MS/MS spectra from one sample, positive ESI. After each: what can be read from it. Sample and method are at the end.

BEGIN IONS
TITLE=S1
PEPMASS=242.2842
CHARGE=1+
242.2843 100 C16H36N+ (precursor)
57.0704 31 C4H9+
71.0858 26 C5H11+
85.1013 16 C6H13+
128.9510 4
131.9739 3
115.8490 3
110.8692 3
END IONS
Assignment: Composition C16H36N+; not identified further. Likely class: Organonitrogen compounds. RT 6.6 min.

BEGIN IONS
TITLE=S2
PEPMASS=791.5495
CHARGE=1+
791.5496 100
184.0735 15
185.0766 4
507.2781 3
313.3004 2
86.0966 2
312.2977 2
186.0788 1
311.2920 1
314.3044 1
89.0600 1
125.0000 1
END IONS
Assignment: Unassigned. RT 6.9 min.

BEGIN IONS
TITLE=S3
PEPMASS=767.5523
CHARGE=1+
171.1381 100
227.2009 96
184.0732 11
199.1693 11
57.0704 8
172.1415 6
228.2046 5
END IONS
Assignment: Unknown. RT 7.1 min.

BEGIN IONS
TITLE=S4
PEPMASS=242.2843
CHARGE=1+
242.2843 100 C16H36N+ (precursor)
57.0704 32 C4H9+
71.0858 29 C5H11+
85.1012 8 C6H13+
88.0511 3
115.1250 3
99.1166 3 C7H15+
END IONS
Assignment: Composition C16H36N+; not identified further. RT 7.1 min.

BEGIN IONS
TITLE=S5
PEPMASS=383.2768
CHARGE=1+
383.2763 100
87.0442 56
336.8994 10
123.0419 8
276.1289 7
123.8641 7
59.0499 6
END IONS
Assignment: Unknown. RT 8.2 min.

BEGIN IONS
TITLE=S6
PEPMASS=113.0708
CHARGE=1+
83.0605 100 C4H7N2+ (loss of CH2O)
71.0607 11 C3H7N2+ (loss of C2H2O)
54.0344 10 C3H4N+ (loss of C2H5NO)
113.0711 9 C5H9N2O+ (precursor)
72.0810 6
59.0608 5 C2H7N2+ (loss of C3H2O)
END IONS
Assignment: Likely formula C5H8N2O ([M+H]+, ion C5H9N2O+). RT 8.6 min.

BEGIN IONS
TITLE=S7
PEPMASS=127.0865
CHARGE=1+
59.0608 100 C2H7N2+ (loss of C4H4O)
111.0918 100
127.0867 92 C6H11N2O+ (precursor)
85.0762 79 C4H9N2+ (loss of C2H2O)
85.0398 44 C3H5N2O+ (loss of C3H6)
68.0498 32 C4H6N+ (loss of C2H5NO)
69.0339 30 C4H5O+ (loss of C2H6N2)
83.0858 29
70.0654 24 C4H8N+ (loss of C2H3NO)
109.0761 21 C6H9N2+ (loss of H2O)
86.0602 10 C4H8NO+ (loss of C2H3N)
81.0448 9 C4H5N2+ (loss of C2H6O)
84.0809 8 C5H10N+ (loss of HNCO)
58.0656 8 C3H8N+ (loss of C3H3NO)
83.0605 8 C4H7N2+ (loss of C2H4O)
82.0656 8 C5H8N+ (loss of CH3NO)
87.0188 7
99.0919 7 C5H11N2+ (loss of CO)
97.0760 6 C5H9N2+ (loss of CH2O)
86.0966 6
110.0961 5
86.0837 5
74.0765 5
62.9961 5
END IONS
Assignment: Composition C6H11N2O+; not identified further. RT 8.7 min.

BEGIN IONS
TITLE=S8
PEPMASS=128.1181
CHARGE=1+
111.0917 100 C6H11N2+ (loss of NH3)
70.0654 30 C4H8N+ (loss of C2H6N2)
87.0918 29 C4H11N2+ (loss of C2H3N)
59.0609 21 C2H7N2+ (loss of C4H7N)
85.0764 16 C4H9N2+ (loss of C2H5N)
128.1173 11 C6H14N3+ (precursor)
87.0191 9
88.0756 8
83.0855 7
87.0553 7
69.0338 6
84.0807 5 C5H10N+ (loss of CH4N2)
55.0546 5 C4H7+ (loss of C2H7N3)
END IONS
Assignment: Composition C6H14N3+; not identified further. RT 8.8 min.
Structure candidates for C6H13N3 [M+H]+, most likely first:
(2-methyl-1,4,5,6-tetrahydropyrimidin-6-yl)methanamine, CC1=NCCC(CN)N1: 6%
3-(3-aminopropylamino)propanenitrile, N#CCCNCCCN: 6%
something else: 88%

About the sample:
Species named by the depositors: Homo sapiens
Instrument: Q Exactive
Preparation in this study: DDA LC-MS/MS on Q Exactive; plasma (NIST SRM 1950) alone or spiked with PEG or swab extract.
Sample metadata: method: DDA, Q Exactive
Project: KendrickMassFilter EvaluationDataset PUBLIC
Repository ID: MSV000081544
